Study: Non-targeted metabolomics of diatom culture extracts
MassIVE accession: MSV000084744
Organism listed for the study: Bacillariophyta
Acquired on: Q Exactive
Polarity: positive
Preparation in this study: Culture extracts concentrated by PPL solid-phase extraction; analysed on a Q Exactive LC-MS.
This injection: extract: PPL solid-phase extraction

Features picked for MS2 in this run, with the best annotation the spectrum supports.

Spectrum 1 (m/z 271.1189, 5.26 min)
strong (>30%): 271.119 [C14H15N4O2+ precursor]
medium (5-30%): 186.102 [C11H12N3+ (C3H3NO2 lost)] 214.097 [C12H12N3O+ (C2H3NO lost)]
weak (<5%): 81.070 101.060 127.075 143.106 159.091 169.086 171.079 225.148 253.107 253.143
Annotation: Ion C14H15N4O2+, likely [M+H]+ of C14H14N4O2; structure open. (p = 0.98).
Structure candidates for C14H14N4O2 [M+H]+, most likely first: 24% 3,7,8,10-tetramethylbenzo[g]pteridine-2,4-dione, Cc1cc2nc3c(=O)n(C)c(=O)nc-3n(C)c2cc1C; 4% 1,3,7,8-tetramethylbenzo[g]pteridine-2,4-dione, Cc1cc2nc3c(=O)n(C)c(=O)n(C)c3nc2cc1C; 72% not listed

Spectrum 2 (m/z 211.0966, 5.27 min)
strong (>30%): 95.086 [C7H11+] 99.044 [C5H7O2+] 105.070 [C8H9+] 123.081 133.065 [C9H9O+ (C2H6O3 lost)] 151.075 [C9H11O2+ (C2H4O2 lost)] 167.070 [C9H11O3+ (C2H4O lost)]
medium (5-30%): 79.055 [C6H7+] 81.034 [C5H5O+] 81.070 [C6H9+] 83.050 [C5H7O+] 85.029 [C4H5O2+] 101.060 [C5H9O2+] 107.049 [C7H7O+] 107.086 [C8H11+] 109.065 [C7H9O+] 119.086 [C9H11+ (C2H4O4 lost)] 135.080 165.091 [C10H13O2+ (CH2O2 lost)] 193.086 [C11H13O3+ (H2O lost)] 193.122 211.096 [C11H15O4+ precursor]
Annotation: Composition C11H15O4+; not identified further. (p = 1.00)

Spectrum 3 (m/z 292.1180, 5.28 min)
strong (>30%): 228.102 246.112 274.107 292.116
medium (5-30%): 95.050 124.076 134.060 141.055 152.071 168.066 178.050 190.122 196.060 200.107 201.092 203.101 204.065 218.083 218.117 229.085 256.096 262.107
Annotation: No annotation.

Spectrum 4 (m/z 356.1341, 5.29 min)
strong (>30%): 176.071 [C10H10NO2+] 204.066 [C11H10NO3+] 246.076 [C13H12NO4+] 260.092 [C14H14NO4+ (C2H8O4 lost)] 288.087 [C15H14NO5+ (CH8O3 lost)] 306.097 [C15H16NO6+ (CH6O2 lost)]
medium (5-30%): 93.070 [C7H9+] 129.047 140.107 [C8H14NO+] 143.026 169.049 [C8H9O4+] 217.063 232.097 [C13H14NO3+] 242.081 [C14H12NO3+] 264.086 [C13H14NO5+ (C3H8O3 lost)] 270.076 [C15H12NO4+ (CH10O4 lost)] 292.118 [C15H18NO5+ (CH2O2 + H2O lost)] 303.159 314.133 321.133 321.170 324.107 [C15H18NO7+ (CH4O lost)]
Annotation: Ion C16H22NO8+, likely [M+H]+ of C16H21NO8; structure open. (p = 0.95)

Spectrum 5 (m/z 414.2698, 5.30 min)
strong (>30%): 117.055 [C5H9O3+]
medium (5-30%): 89.060 [C4H9O2+] 103.076 [C5H11O2+] 131.070 [C6H11O3+] 133.086 147.102 [C7H15O3+]
weak (<5%): 83.050 95.050 101.060 109.065 149.096 153.091 161.081 [C7H13O4+] 161.096 167.107 175.096 191.128 237.112 333.170 361.164 379.176 397.242
Annotation: Ion C18H40NO9+, likely [M+NH4]+ of C18H36O9; structure open. (p = 0.93).
Structure candidates for C18H36O9 [M+NH4]+, most likely first: 19% COC(=O)COCCOCCOCCOCCOCCOCCOC(C)C; 8% CCOCCOCCOCCOCCOCCOCCOCCC(=O)OC; 73% not listed

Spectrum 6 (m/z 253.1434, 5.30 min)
strong (>30%): 99.044 [C5H7O2+] 121.065 [C8H9O+] 179.107 [C11H15O2+ (C3H6O2 lost)] 235.133 [C14H19O3+ (H2O lost)] 253.143 [C14H21O4+ precursor]
medium (5-30%): 109.065 [C7H9O+] 119.086 [C9H11+] 121.101 123.081 137.096 [C9H13O+] 139.039 [C7H7O3+] 147.117 [C11H15+] 149.096 151.075 [C9H11O2+] 165.091 [C10H13O2+ (C4H8O2 lost)] 171.117 [C13H15+ (CH6O4 lost)] 175.112 [C12H15O+ (C2H6O3 lost)] 177.091 [C11H13O2+ (C3H8O2 lost)] 189.127 [C13H17O+ (CH2O2 + H2O lost)] 193.122 [C12H17O2+ (C2H4O2 lost)] 207.138 [C13H19O2+ (CH2O2 lost)] 217.122 [C14H17O2+ (2 H2O lost)]
Annotation: Ion C14H21O4+, likely [M+H]+ of C14H20O4; structure open. (p = 0.72)

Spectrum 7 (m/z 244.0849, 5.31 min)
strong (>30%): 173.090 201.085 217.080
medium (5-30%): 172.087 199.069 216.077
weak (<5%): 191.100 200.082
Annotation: Unknown.

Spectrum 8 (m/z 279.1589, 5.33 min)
strong (>30%): 85.065 [C5H9O+] 99.045 [C5H7O2+] 113.060 [C6H9O2+] 157.101 [C12H13+] 161.096 [C11H13O+] 165.091 [C10H13O2+] 175.112 [C12H15O+] 201.127 [C14H17O+ (C2H6O3 lost)] 203.107 [C13H15O2+ (C3H8O2 lost)] 221.117 [C13H17O3+ (C3H6O lost)] 233.099 243.138 [C16H19O2+ (2 H2O lost)] 261.148 [C16H21O3+ (H2O lost)] 279.159 [C16H23O4+ precursor]
medium (5-30%): 119.086 [C9H11+] 133.101 159.117 [C12H15+] 185.096 [C13H13O+ (C3H10O3 lost)] 197.133 [C15H17+ (CH6O4 lost)] 215.143 [C15H19O+ (CH2O2 + H2O lost)] 219.138 [C14H19O2+ (C2H4O2 lost)] 233.153 [C15H21O2+ (CH2O2 lost)]
Annotation: Composition C16H23O4+; not identified further. (p = 1.00)
